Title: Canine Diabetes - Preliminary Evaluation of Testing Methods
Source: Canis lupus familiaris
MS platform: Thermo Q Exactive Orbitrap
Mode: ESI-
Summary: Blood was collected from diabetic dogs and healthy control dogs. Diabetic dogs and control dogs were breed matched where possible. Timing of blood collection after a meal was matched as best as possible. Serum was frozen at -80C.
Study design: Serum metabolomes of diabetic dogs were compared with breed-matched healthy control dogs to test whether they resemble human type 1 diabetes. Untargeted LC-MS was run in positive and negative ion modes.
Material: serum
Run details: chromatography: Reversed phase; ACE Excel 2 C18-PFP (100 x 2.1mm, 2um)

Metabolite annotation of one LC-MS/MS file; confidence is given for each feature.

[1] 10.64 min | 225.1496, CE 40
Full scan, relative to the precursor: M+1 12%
strong (>30%): 225.1499 [C13H21O3- (precursor)]
medium (5-30%): 167.1073 [C10H15O2- loss of C3H6O] 207.1383 [C13H19O2- loss of H2O]
weak (<5%): 68.9952 71.0133 [C3H3O2- loss of C10H18O] 109.0291 [C6H5O2- loss of C7H16O] 111.0454 [C6H7O2- loss of C7H14O] 125.0973 [C8H13O- loss of C5H8O2] 130.1402 139.1137 [C9H15O- loss of C4H6O2] 145.0663 [C10H9O- loss of C3H12O2] 166.0001 222.8421
-> C13H21O3-; most likely C13H22O3 as [M-H]-. No structure assigned. (p = 0.94)

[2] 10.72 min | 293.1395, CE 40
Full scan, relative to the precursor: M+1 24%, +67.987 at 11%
strong (>30%): 115.0402 [C5H7O3- loss of C11H14O2] 162.0690 [C10H10O2-•] 177.0924 [C11H13O2- loss of C5H8O3]
medium (5-30%): 71.0498 [C4H7O-] 176.0848 216.1148 [C14H16O2-•] 231.1388 [C15H19O2- loss of CH2O3]
weak (<5%): 110.9213 149.0613 150.0687 213.1287
-> Ion formula C16H21O5-; adduct and structure open. (p = 1.00)

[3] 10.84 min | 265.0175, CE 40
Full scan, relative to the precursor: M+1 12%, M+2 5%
strong (>30%): 108.0216 [C6H4O2-•] 185.0609 [C12H9O2- loss of SO3] 265.0182 [C12H9O5S- (precursor)]
medium (5-30%): 79.9568
weak (<5%): 69.9587
-> C12H9O5S-; most likely C12H10O5S as [M-H]-. No structure assigned. (p = 0.85)

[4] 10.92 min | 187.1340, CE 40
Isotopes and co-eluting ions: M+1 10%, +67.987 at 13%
strong (>30%): 59.0132 [C2H3O2- loss of C8H16O]
medium (5-30%): 52.0605 61.9876 73.9500 98.9548 99.9255
-> Ion formula C10H19O3-; adduct and structure open. (p = 1.00)

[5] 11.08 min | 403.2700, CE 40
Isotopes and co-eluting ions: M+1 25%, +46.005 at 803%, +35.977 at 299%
strong (>30%): 329.2325 [C18H33O5- loss of C3H6O2]
medium (5-30%): 199.1339 [C11H19O3-] 201.1138 [C10H17O4-] 311.2241 331.2277 [C21H31O3- loss of H8O4]
-> Ion formula C21H39O7-; adduct and structure open. (p = 0.99)

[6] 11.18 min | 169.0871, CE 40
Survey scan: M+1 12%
strong (>30%): 71.0498 [C4H7O- loss of C5H6O2] 125.0974 [C8H13O- loss of CO2]
medium (5-30%): 123.0819 [C8H11O- loss of CH2O2] 169.0873 [C9H13O3- (precursor)]
weak (<5%): 55.0184 [C3H3O- loss of C6H10O2] 80.0266 83.0499
-> Ion formula C9H13O3-; adduct and structure open. This ion alone may not settle the call. (p = 0.98)

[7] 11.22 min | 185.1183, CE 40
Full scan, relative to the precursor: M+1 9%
strong (>30%): 72.9928 [C2HO3- loss of C8H16] 139.1134 [C9H15O- loss of CH2O2] 167.1081 [C10H15O2- loss of H2O] 185.1187 [C10H17O3- (precursor)]
medium (5-30%): 52.8956 110.8954
-> Ion formula C10H17O3-; adduct and structure open. (p = 1.00)

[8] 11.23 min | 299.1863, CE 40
strong (>30%): 87.0088 [C3H3O3-] 299.1859 [C16H27O5- (precursor)]
medium (5-30%): 75.0714 257.2859
-> Ion formula C16H27O5-; adduct and structure open. (p = 0.95)
